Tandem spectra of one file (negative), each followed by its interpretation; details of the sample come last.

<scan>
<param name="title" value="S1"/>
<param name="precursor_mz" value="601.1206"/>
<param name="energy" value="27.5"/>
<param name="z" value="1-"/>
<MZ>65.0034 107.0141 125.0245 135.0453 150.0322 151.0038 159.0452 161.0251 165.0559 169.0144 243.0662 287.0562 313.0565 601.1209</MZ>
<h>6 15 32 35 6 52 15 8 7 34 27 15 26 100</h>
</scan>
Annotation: Ion formula C28H25O15-; adduct and structure open. Confidence 1.00.

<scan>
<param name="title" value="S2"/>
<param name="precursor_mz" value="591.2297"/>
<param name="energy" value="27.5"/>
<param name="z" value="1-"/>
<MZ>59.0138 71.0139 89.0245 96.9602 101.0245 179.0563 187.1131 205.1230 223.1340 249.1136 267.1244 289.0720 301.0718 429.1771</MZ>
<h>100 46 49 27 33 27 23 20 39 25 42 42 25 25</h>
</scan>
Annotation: Fragment formulas: 89.0245 C3H5O3-, 59.0138 C2H3O2-. Ion formula C26H39O15-; adduct and structure open. Confidence 0.99.

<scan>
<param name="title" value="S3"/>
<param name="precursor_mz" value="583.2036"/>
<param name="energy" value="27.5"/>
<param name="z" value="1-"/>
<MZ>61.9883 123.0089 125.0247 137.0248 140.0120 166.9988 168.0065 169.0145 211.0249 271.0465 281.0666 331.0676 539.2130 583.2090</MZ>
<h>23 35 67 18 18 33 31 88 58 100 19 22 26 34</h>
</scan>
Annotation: Fragment formulas: 271.0465 C11H11O8-, 169.0145 C7H5O5-, 125.0247 C6H5O3-. Ion formula C27H35O14-; adduct and structure open. Class: Benzene and substituted derivatives. Confidence 0.99.

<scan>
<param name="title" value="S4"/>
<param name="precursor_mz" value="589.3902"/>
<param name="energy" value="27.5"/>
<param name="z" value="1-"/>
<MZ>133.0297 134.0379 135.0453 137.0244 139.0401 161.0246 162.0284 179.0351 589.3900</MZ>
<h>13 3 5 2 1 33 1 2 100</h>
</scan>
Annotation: C38H53O5-; most likely C38H54O5 as [M-H]-. No structure assigned. Class: Prenol lipids. Confidence 0.99.

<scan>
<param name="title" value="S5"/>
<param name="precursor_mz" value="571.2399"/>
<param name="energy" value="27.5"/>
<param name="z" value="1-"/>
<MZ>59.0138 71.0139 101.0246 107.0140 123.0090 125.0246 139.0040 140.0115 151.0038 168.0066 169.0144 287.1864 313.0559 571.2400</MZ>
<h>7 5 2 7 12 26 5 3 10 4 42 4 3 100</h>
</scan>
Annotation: Fragments: 169.0144 C7H5O5-, 125.0246 C6H5O3-, 59.0138 C2H3O2-. Ion formula C27H39O13-; adduct and structure open. Confidence 1.00.

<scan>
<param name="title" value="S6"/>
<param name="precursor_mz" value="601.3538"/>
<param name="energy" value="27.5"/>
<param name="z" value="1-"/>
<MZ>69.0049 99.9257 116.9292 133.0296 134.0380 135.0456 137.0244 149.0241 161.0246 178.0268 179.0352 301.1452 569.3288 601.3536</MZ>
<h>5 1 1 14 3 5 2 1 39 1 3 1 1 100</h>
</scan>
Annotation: C38H49O6-; most likely C38H50O6 as [M-H]-. No structure assigned. Confidence 0.97.

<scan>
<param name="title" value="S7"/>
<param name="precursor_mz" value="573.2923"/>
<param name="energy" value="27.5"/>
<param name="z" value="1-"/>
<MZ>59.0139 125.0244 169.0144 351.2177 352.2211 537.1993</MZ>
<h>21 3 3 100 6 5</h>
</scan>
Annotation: C28H45O12-; most likely C26H42O10 as [M+CH3COO]-. No structure assigned. Confidence 0.93.

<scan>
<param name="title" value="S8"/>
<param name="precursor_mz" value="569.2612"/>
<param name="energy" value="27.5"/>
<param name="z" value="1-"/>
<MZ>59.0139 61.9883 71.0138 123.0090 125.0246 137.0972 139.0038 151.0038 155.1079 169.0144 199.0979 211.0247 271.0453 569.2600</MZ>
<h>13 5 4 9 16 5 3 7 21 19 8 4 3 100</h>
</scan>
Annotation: Main product ions: 199.0979 C10H15O4-, 169.0144 C7H5O5-, 155.1079 C9H15O2-, 137.0972 C9H13O-, 125.0246 C6H5O3-, 59.0139 C2H3O2-. Ion formula C28H41O12-; adduct and structure open. Confidence 0.96.

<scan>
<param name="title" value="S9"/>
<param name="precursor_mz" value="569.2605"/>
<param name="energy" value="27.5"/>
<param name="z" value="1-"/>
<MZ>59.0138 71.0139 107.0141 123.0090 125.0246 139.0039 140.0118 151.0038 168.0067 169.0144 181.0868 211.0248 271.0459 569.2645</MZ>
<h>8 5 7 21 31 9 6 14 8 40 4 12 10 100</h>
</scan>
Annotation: Assigned ions: 211.0248 C9H7O6-, 169.0144 C7H5O5-, 125.0246 C6H5O3-. C28H41O12-; most likely C28H42O12 as [M-H]-. No structure assigned. Confidence 0.96.

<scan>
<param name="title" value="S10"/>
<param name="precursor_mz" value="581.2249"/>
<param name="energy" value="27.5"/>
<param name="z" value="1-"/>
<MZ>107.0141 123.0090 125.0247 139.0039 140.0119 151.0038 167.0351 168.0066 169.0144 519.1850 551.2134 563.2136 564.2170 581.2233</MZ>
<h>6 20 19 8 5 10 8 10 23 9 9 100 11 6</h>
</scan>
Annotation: C28H37O13-; most likely C28H38O13 as [M-H]-. No structure assigned. Confidence 0.98.

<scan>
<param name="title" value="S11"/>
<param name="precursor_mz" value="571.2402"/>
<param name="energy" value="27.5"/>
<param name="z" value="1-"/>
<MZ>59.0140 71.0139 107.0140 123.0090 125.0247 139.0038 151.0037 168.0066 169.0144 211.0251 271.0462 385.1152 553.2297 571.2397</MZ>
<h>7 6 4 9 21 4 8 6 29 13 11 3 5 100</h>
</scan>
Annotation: C27H39O13-; most likely C27H40O13 as [M-H]-. No structure assigned. Confidence 0.99.

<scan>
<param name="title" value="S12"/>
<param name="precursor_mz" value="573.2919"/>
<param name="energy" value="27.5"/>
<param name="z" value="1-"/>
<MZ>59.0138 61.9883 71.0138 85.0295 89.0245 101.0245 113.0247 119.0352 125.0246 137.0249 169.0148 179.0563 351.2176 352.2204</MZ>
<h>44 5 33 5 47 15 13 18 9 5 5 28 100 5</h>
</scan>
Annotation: Fragments: 351.2176 C20H31O5-, 89.0245 C3H5O3-. Ion formula C28H45O12-; adduct and structure open. Confidence 0.99.

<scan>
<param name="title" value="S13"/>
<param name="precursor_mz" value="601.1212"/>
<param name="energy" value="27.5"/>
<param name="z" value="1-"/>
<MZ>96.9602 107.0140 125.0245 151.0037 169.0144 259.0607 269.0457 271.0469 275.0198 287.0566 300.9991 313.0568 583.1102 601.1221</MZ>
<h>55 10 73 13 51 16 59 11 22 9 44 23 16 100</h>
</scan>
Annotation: Main product ions: 269.0457 C15H9O5-, 169.0144 C7H5O5-, 125.0245 C6H5O3-. C28H25O15-; most likely C28H26O15 as [M-H]-. No structure assigned. Confidence 0.96.

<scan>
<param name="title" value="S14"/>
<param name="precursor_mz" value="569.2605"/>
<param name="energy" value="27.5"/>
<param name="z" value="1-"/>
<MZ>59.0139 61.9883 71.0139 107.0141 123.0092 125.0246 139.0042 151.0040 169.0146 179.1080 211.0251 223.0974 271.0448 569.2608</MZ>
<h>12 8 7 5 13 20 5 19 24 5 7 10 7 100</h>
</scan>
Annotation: Fragment formulas: 223.0974 C12H15O4-, 169.0146 C7H5O5-, 125.0246 C6H5O3-, 59.0139 C2H3O2-. Ion formula C28H41O12-; adduct and structure open. Confidence 0.96.

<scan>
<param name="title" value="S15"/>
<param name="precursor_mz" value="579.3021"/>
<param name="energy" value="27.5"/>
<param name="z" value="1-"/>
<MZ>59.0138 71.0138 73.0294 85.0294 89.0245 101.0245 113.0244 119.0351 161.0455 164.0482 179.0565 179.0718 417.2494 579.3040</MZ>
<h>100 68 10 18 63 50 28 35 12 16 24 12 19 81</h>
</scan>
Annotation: C27H47O13-; most likely C27H48O13 as [M-H]-. No structure assigned. Confidence 0.96.

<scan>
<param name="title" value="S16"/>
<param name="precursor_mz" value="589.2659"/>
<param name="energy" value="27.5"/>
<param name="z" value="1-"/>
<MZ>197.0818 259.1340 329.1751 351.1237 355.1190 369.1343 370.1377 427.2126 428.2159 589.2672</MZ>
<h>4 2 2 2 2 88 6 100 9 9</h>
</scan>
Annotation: Assigned ions: 427.2126 C25H31O6-, 369.1343 C21H21O6-. C31H41O11-; most likely C31H42O11 as [M-H]-. No structure assigned. Confidence 0.98.

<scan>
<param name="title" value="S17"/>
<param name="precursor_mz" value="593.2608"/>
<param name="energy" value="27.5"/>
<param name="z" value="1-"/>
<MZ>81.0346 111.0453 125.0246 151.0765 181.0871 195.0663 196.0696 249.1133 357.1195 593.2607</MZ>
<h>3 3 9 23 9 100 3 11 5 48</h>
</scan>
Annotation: Peaks explained: 195.0663 C10H11O4-, 151.0765 C9H11O2-. C30H41O12-; most likely C30H42O12 as [M-H]-. No structure assigned. Class: Organooxygen compounds. Confidence 0.96.

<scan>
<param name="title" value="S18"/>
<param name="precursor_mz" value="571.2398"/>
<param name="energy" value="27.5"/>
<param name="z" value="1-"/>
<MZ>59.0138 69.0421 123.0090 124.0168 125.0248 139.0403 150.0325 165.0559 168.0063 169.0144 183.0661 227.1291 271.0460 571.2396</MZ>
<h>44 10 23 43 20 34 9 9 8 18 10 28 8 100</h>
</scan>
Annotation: Ion formula C27H39O13-; adduct and structure open. Confidence 0.99.

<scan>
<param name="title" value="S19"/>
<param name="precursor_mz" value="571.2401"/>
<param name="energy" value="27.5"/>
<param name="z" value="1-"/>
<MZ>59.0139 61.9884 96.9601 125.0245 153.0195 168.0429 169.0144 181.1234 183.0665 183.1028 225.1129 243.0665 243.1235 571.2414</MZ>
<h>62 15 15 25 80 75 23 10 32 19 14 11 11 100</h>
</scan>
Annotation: Fragment formulas: 183.0665 C9H11O4-, 153.0195 C7H5O4-, 59.0139 C2H3O2-. Best ion formula, uncertain: C27H39O13-. Confidence 0.83.

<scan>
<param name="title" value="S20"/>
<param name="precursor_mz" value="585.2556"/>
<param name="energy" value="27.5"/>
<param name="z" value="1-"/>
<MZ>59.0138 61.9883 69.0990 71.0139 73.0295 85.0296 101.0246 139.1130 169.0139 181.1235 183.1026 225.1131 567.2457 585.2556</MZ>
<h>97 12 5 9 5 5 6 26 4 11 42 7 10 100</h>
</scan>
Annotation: Main product ions: 183.1026 C10H15O3-, 139.1130 C9H15O-, 59.0138 C2H3O2-. Ion formula C28H41O13-; adduct and structure open. Confidence 1.00.

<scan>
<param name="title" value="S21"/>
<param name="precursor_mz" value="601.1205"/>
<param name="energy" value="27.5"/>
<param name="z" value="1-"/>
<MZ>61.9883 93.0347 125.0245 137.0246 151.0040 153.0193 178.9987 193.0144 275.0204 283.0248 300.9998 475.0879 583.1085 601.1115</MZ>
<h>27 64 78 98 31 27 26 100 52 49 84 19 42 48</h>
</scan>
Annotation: Fragment formulas: 583.1085 C28H23O14-, 275.0204 C13H7O7-, 193.0144 C9H5O5-, 137.0246 C7H5O3-, 125.0245 C6H5O3-, 93.0347 C6H5O-. Ion formula C28H25O15-; adduct and structure open. Confidence 1.00.

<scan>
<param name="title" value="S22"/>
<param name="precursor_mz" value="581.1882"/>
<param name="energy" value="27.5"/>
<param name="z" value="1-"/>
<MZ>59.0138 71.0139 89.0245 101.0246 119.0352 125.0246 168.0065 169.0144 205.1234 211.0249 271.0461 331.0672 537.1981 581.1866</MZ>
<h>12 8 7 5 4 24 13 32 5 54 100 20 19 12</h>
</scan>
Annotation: C27H33O14-; most likely C27H34O14 as [M-H]-. No structure assigned. Confidence 0.98.

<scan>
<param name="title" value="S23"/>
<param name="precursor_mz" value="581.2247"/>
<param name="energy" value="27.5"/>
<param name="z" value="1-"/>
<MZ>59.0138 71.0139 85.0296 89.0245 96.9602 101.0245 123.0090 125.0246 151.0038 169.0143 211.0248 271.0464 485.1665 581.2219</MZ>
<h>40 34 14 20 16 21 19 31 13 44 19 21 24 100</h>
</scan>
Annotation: C28H37O13-; most likely C28H38O13 as [M-H]-. No structure assigned. Confidence 0.97.

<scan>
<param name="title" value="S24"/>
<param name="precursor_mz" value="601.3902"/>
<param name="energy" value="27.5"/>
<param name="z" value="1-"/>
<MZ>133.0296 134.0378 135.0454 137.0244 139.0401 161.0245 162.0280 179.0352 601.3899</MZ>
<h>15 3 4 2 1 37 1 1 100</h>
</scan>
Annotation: C39H53O5-; most likely C39H54O5 as [M-H]-. No structure assigned. Class: Prenol lipids. Confidence 0.99.

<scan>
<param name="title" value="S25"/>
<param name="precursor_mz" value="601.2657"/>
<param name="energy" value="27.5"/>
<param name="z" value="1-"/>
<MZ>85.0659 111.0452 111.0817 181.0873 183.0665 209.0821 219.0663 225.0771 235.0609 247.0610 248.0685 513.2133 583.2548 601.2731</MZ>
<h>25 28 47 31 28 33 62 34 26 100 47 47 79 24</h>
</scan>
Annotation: Best ion formula, uncertain: C32H41O11-. Confidence 0.77.

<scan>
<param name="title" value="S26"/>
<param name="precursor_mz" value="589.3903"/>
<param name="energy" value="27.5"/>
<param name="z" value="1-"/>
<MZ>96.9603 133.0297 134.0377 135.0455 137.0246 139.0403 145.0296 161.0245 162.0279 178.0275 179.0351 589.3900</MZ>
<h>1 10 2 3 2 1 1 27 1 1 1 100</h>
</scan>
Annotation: C38H53O5-; most likely C38H54O5 as [M-H]-. No structure assigned. Class: Prenol lipids. Confidence 0.99.

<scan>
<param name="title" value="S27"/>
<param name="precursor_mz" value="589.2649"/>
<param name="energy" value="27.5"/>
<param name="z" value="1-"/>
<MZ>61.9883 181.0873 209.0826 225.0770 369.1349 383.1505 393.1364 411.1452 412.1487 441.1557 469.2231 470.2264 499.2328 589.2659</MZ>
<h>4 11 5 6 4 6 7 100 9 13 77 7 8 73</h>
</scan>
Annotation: Fragment formulas: 469.2231 C27H33O7-, 441.1557 C24H25O8-, 411.1452 C23H23O7-, 181.0873 C10H13O3-. C31H41O11-; most likely C31H42O11 as [M-H]-. No structure assigned. Confidence 0.94.

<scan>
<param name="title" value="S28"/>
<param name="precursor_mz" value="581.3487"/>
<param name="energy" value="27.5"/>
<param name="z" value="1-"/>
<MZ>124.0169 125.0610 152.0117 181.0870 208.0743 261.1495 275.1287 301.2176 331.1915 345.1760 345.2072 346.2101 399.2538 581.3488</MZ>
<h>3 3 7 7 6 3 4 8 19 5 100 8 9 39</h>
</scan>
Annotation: Fragments: 399.2538 C25H35O4-, 345.2072 C21H29O4-, 331.1915 C20H27O4-, 301.2176 C20H29O2-, 181.0870 C10H13O3-. C35H49O7-; most likely C35H50O7 as [M-H]-. No structure assigned. Confidence 0.99.

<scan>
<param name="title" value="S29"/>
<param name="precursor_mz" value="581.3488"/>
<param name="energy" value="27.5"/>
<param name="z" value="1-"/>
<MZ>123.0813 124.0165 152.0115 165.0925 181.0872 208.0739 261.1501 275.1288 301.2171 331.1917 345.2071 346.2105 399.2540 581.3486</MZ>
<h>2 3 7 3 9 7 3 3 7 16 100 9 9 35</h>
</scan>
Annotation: Assigned ions: 399.2540 C25H35O4-, 345.2071 C21H29O4-, 331.1917 C20H27O4-, 181.0872 C10H13O3-. C35H49O7-; most likely C35H50O7 as [M-H]-. No structure assigned. Confidence 0.99.

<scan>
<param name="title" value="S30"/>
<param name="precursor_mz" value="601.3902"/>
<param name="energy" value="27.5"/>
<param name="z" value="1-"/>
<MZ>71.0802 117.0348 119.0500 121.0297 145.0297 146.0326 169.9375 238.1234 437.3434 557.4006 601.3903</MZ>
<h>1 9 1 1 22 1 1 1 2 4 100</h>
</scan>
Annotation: Main product ions: 557.4006 C38H53O3-, 145.0297 C9H5O2-, 117.0348 C8H5O-. C39H53O5-; most likely C39H54O5 as [M-H]-. No structure assigned. Confidence 0.99.
Candidates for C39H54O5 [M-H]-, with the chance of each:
5% C=C(C)C1CCC2(C(=O)O)CCC3(C)C(CCC4C5(C)CCC(OC(=O)C=Cc6ccc(O)cc6)C(C)(C)C5CCC43C)C12
4% CC1(C)CCC2(C(=O)O)CC=C3C(C)(CCC4C3(C)CCC3C(C)(C)C(OC(=O)C=Cc5ccc(O)cc5)CCC43C)C2C1
3% 3-(p-coumaroyl)ursolic acid, CC1CCC2(C(=O)O)CCC3(C)C(=CCC4C5(C)CCC(OC(=O)C=Cc6ccc(O)cc6)C(C)(C)C5CCC43C)C2C1C
88% not listed

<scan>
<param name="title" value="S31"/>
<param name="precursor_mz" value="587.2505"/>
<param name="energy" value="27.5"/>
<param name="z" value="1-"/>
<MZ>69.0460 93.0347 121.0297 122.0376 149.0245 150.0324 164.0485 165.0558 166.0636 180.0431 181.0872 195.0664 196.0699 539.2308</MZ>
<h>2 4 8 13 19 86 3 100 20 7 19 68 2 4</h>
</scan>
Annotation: C31H39O11-; most likely C31H40O11 as [M-H]-. No structure assigned. Class: Dibenzylbutane lignans. Confidence 0.98.

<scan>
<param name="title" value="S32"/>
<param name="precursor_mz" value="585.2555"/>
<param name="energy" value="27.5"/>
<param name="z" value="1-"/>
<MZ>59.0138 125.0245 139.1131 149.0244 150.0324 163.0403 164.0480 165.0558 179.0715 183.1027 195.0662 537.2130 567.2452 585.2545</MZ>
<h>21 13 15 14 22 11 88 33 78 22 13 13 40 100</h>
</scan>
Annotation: Main product ions: 567.2452 C28H39O12-, 179.0715 C10H11O3-, 165.0558 C9H9O3-. Best ion formula, uncertain: C28H41O13-. Confidence 0.79.

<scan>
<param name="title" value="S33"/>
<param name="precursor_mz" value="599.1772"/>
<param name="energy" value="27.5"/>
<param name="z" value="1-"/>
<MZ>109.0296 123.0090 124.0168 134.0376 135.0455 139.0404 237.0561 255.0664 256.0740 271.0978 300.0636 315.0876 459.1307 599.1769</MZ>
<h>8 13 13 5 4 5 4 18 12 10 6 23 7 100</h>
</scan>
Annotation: Assigned ions: 315.0876 C17H15O6-, 271.0978 C16H15O4-, 255.0664 C15H11O4-, 109.0296 C6H5O2-. C30H31O13-; most likely C30H32O13 as [M-H]-. No structure assigned. Confidence 0.99.

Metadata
Study organism: Callistemon rigidus
MS platform: Q Exactive
Project: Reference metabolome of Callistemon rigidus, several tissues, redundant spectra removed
